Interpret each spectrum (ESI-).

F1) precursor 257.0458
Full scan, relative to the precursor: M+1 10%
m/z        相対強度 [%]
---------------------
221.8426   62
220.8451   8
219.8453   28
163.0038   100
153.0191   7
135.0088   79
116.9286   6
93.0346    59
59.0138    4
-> Main product ions: 153.0191 C7H5O4-, 93.0346 C6H5O-, 59.0138 C2H3O2-. Likely formula C14H10O5 ([M-H]-, ion C14H9O5-). Confidence 0.99. tR 260 s. Energy setting: 30.

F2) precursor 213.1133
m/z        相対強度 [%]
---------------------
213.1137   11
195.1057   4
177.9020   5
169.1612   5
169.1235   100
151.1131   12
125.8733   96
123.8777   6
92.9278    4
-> Fragment formulas: 169.1235 C10H17O2-, 151.1131 C10H15O-. Likely formula C11H18O4 ([M-H]-, ion C11H17O4-). Confidence 0.98. tR 260 s. Energy setting: 30.

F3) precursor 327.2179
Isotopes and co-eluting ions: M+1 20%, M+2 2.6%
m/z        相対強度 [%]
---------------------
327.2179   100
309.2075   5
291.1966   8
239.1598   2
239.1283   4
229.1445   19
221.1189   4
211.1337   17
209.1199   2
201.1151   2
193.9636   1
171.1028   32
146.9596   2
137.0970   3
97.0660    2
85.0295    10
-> Main product ions: 291.1966 C18H27O3-, 239.1283 C13H19O4-, 229.1445 C12H21O4-, 211.1337 C12H19O3-, 171.1028 C9H15O3-, 85.0295 C4H5O2-. Tentative: FA 18:2;O3 (C18H32O5, [M-H]-). (fatty acid). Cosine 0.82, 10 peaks. tR 261 s. Energy setting: 30.

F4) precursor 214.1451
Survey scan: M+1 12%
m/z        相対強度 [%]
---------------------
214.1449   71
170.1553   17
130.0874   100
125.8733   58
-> Assigned ions: 170.1553 C10H20NO-, 130.0874 C6H12NO2-. Likely formula C11H21NO3 ([M-H]-, ion C11H20NO3-). Likely class: Carboxylic acids and derivatives. Confidence 0.99. tR 262 s. Energy setting: 30.
Ranked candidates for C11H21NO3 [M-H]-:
- 4-methyl-2-(pentanoylamino)pentanoic acid, CCCCC(=O)NC(CC(C)C)C(=O)O (in silico) 0.08
- 4-methyl-2-(2-methylbutanoylamino)pentanoic acid, CCC(C)C(=O)NC(CC(C)C)C(=O)O 0.03
- something else 0.89

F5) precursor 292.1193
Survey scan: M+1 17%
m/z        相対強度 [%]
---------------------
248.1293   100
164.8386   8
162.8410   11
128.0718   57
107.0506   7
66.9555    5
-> Likely formula C15H19NO5 ([M-H]-, ion C15H18NO5-). Confidence 0.85. tR 263 s. Energy setting: 30.

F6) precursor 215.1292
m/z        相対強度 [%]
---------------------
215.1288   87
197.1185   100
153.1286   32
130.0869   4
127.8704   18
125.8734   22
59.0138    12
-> Fragments: 197.1185 C11H17O3-, 153.1286 C10H17O-, 59.0138 C2H3O2-. Likely formula C11H20O4 ([M-H]-, ion C11H19O4-). Likely class: Fatty Acyls. Confidence 1.00. tR 265 s. Energy setting: 30.
Ranked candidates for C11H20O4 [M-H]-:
- Undecanedioic acid, O=C(O)CCCCCCCCCC(=O)O 0.25
- 3,3,5,5-tetramethylheptanedioic acid, CC(C)(CC(=O)O)CC(C)(C)CC(=O)O 0.05
- something else 0.70

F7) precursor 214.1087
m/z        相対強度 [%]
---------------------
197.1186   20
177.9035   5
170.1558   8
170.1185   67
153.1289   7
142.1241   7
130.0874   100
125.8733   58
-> Assigned ions: 170.1185 C9H16NO2-, 142.1241 C8H16NO-, 130.0874 C6H12NO2-. Likely formula C10H17NO4 ([M-H]-, ion C10H16NO4-). Confidence 0.97. tR 265 s. Energy setting: 30.
Ranked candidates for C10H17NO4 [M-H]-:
- 4-methyl-2-(2-oxobutanoylamino)pentanoic acid, CCC(=O)C(=O)NC(CC(C)C)C(=O)O 0.30
- 4-methyl-2-(4-oxobutanoylamino)pentanoic acid, CC(C)CC(NC(=O)CCC=O)C(=O)O 0.08
- CCC(=O)C(=O)NC(C(=O)O)C(C)CC (in silico) 0.06
- Dihydrokainic acid, CC(C)C1CNC(C(=O)O)C1CC(=O)O 0.03
- something else 0.53

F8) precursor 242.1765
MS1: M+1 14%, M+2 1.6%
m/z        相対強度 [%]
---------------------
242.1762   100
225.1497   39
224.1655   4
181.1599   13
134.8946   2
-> Fragment formulas: 225.1497 C13H21O3-, 181.1599 C12H21O-. Likely formula C13H25NO3 ([M-H]-, ion C13H24NO3-). Likely class: Fatty Acyls. Confidence 1.00. tR 266 s. Energy setting: 30.
Ranked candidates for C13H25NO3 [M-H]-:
- 13-amino-13-oxotridecanoic acid, NC(=O)CCCCCCCCCCCC(=O)O (in silico) 0.17
- something else 0.83

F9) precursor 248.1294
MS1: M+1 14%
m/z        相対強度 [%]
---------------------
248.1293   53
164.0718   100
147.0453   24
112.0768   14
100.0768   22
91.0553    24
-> Fragments: 164.0718 C9H10NO2-, 147.0453 C9H7O2-, 91.0553 C7H7-. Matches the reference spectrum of 2-pentanamido-3-phenylpropanoic acid. Formula C14H19NO3, ion [M-H]-, structure CCCCC(=O)NC(Cc1ccccc1)C(=O)O. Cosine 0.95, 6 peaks. May be an in-source fragment of F5. tR 267 s. Energy setting: 30.

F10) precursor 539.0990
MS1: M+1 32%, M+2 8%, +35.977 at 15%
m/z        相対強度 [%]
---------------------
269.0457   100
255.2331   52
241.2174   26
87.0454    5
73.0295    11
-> Assigned ions: 269.0457 C15H9O5-, 73.0295 C3H5O2-. Composition C30H19O10-; not identified further. Confidence 0.98. tR 267 s. Energy setting: 30.

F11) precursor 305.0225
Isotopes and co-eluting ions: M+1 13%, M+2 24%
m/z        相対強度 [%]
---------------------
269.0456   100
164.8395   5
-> Likely formula C15H10O5 ([M+Cl]-, ion C15H10ClO5-). Confidence 0.97. tR 267 s. Energy setting: 30.
Ranked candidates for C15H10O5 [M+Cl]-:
- Apigenin, O=c1cc(-c2ccc(O)cc2)oc2cc(O)cc(O)c12 0.13
- Galangin, O=c1c(O)c(-c2ccccc2)oc2cc(O)cc(O)c12 0.03
- something else 0.84

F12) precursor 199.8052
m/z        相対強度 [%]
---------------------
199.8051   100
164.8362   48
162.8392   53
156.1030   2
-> Unassigned. tR 267 s. Energy setting: 30.

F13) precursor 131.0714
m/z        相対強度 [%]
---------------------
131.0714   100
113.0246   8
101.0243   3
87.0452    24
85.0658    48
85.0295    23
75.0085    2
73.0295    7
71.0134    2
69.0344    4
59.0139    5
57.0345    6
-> Assigned ions: 87.0452 C4H7O2-, 85.0658 C5H9O-, 85.0295 C4H5O2-. Composition C6H11O3-; not identified further. Confidence 1.00. tR 270 s. Energy setting: 30.

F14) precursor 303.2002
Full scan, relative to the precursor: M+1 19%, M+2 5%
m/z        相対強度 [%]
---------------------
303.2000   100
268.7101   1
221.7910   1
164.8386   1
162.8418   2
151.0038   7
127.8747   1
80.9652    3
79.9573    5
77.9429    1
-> Unknown. tR 270 s. Energy setting: 30.

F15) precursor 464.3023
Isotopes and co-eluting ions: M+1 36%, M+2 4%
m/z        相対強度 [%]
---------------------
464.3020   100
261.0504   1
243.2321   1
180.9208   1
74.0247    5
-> Fragment formulas: 243.2321 C15H31O2-, 74.0247 C2H4NO2-. Likely formula C26H43NO6 ([M-H]-, ion C26H42NO6-). Likely class: Steroids and steroid derivatives. Confidence 0.91. tR 271 s. Energy setting: 30.
Ranked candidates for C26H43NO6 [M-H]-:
- CC(CCC(=O)NCC(=O)O)C1CCC2C3CC(O)C4C(O)CCCC4(C)C3CC(O)C12C 0.28
- CC(CCC(=O)NCC(=O)O)C1CCC2C3CC(O)C4CC(O)CCC4(C)C3CC(O)C12C 0.09
- CC(CCC(=O)NCC(=O)O)C1CCC2C3C(O)CC4CC(O)CCC4(C)C3CC(C)C12O 0.08
- glycohyocholic acid, CC(CCC(=O)NCC(=O)O)C1CCC2C3C(O)C(O)C4CC(O)CCC4(C)C3CCC12C 0.06
- CC(CCC(=O)NCC(=O)O)C1CCC2C3(O)CCC4CC(O)CCC4(C)C3CC(O)C12C 0.04
- something else 0.45

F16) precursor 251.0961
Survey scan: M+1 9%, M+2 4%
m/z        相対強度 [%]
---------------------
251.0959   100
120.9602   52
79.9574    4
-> Likely formula C10H20O5S ([M-H]-, ion C10H19O5S-). Likely class: Organic sulfonic acids and derivatives. Confidence 0.99. tR 271 s. Energy setting: 30.
Ranked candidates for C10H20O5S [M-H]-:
- 2-octoxy-2-oxoethanesulfonic acid, CCCCCCCCOC(=O)CS(=O)(=O)O 0.47
- 2-(6-methylheptoxy)-2-oxoethanesulfonic acid, CC(C)CCCCCOC(=O)CS(=O)(=O)O 0.06
- CCCCC(CC)COC(=O)CS(=O)(=O)O (in silico) 0.05
- something else 0.42

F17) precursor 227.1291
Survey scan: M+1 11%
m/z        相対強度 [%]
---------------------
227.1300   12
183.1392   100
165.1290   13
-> Fragments: 183.1392 C11H19O2-, 165.1290 C11H17O-. Likely formula C12H20O4 ([M-H]-, ion C12H19O4-). Confidence 0.99. tR 272 s. Energy setting: 30.

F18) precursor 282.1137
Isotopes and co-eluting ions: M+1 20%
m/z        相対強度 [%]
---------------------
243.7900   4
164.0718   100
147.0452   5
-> Peaks explained: 164.0718 C9H10NO2-, 147.0452 C9H7O2-. Best structure, with high confidence: O=C(Cc1ccccc1)NC(Cc1ccccc1)C(=O)O (C17H17NO3, [M-H]-). Likely class: Carboxylic acids and derivatives. Confidence 0.93. tR 274 s. Energy setting: 30.
Ranked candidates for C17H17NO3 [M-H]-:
- O=C(Cc1ccccc1)NC(Cc1ccccc1)C(=O)O 0.93
- something else 0.07

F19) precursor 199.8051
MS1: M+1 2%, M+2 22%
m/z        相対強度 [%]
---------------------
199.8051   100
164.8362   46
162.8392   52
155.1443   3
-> No confident match or formula. tR 276 s. Energy setting: 30.

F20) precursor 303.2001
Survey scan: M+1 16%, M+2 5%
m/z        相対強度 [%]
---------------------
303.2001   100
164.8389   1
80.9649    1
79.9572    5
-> Likely formula C16H32O3S ([M-H]-, ion C16H31O3S-). Confidence 0.96. tR 279 s. Energy setting: 30.
Ranked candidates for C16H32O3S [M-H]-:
- hexadec-4-ene-1-sulfonic acid, CCCCCCCCCCCC=CCCCS(=O)(=O)O 0.46
- something else 0.54

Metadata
Sample origin: Lacticaseibacillus casei
Acquired on: Thermo Orbitrap Exploris 120
Study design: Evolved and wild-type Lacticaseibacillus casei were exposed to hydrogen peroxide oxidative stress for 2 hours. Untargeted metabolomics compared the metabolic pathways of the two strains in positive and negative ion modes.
Treatment: hydrogen peroxide oxidative stress
Method: negative ion mode, reversed phase
Dose: 1.5 mM
Material: bacterial cells
Medium: MRS
Genotype: evolved strain
Time: 2 hours
Project: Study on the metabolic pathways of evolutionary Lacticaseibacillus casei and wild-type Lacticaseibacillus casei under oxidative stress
